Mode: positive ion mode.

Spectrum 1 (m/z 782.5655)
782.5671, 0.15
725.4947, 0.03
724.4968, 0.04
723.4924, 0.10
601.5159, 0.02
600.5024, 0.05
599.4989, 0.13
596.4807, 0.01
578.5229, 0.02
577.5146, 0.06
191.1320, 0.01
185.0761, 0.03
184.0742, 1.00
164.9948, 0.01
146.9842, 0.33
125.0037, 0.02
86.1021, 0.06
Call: Ion formula C42H82NNaO8P+; adduct and structure open. (p = 0.97). Eluted at 535 s.
Peaks:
146.9842: C4H4O4P+
723.4924: C39H73NaO8P+
782.5671: precursor

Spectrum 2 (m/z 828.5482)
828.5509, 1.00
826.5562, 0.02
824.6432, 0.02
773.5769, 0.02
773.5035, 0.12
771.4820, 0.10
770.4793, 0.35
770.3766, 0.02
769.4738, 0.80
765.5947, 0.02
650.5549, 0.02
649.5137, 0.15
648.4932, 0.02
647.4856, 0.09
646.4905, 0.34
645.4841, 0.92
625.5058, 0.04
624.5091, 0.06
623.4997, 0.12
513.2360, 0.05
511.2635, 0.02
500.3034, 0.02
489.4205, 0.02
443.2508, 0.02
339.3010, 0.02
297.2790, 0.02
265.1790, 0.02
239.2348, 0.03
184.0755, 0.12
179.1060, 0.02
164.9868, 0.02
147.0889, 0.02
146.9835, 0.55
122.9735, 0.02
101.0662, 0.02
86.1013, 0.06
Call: Ion formula C46H80NNaO8P+; adduct and structure open. (p = 0.98). Eluted at 564 s.
Peaks:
146.9835: C4H4O4P+
184.0755: C12H10NO+
513.2360: C27H39NaO6P+
828.5509: precursor

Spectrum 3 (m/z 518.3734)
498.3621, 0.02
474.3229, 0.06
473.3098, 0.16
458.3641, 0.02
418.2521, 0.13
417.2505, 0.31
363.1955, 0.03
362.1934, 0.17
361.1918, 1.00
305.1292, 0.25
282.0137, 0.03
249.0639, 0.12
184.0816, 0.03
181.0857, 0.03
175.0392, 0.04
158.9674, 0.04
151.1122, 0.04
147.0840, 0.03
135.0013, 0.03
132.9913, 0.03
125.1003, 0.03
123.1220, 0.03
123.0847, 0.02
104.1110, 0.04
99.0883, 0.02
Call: Not annotated. Eluted at 575 s.

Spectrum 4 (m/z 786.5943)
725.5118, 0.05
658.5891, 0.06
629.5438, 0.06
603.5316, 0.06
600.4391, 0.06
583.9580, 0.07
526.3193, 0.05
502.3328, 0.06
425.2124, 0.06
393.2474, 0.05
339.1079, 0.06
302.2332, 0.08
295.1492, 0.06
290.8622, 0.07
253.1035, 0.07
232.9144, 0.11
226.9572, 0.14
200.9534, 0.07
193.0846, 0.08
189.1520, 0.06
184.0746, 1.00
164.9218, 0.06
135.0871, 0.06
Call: PC 36:2, C44H84NO8P, [M+H]+; phosphatidylcholine by its class-specific fragments. Only the total of carbons and double bonds is known. Eluted at 619 s.
Peaks:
184.0746: C5H15NO4P+
295.1492: C23H19+
302.2332: C16H32NO4+
502.3328: C26H49NO6P+
600.4391: C33H63NO6P+
658.5891: C39H81NO4P+

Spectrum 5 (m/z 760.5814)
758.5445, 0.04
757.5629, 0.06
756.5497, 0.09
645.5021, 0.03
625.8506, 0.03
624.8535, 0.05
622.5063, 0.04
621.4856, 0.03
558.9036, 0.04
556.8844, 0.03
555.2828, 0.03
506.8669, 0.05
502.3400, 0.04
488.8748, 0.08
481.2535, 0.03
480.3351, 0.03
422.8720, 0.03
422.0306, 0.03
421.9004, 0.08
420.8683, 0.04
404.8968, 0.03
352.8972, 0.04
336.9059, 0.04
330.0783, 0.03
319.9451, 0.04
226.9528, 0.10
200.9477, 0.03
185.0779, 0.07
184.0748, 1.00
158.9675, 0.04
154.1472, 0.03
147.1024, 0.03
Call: Lipid: PC 34:1 (C42H82NO8P, [M+H]+). Eluted at 794 s.

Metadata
Sample origin: Mus musculus
MS platform: maXis 4G
Study design: Mice were gavaged with vehicle or bile acids (glycocholic, taurocholic, a mix of novel phenylalanocholic, leucocholic and tyrosocholic acids, and PLT). Feces, blood and gut and liver tissues were sampled to follow bile acid metabolism and distribution.
Material: ileum
Extract: methanol-water (7:3)
Treatment: glycocholic acid gavage
Project: Bile acids gavage experiment
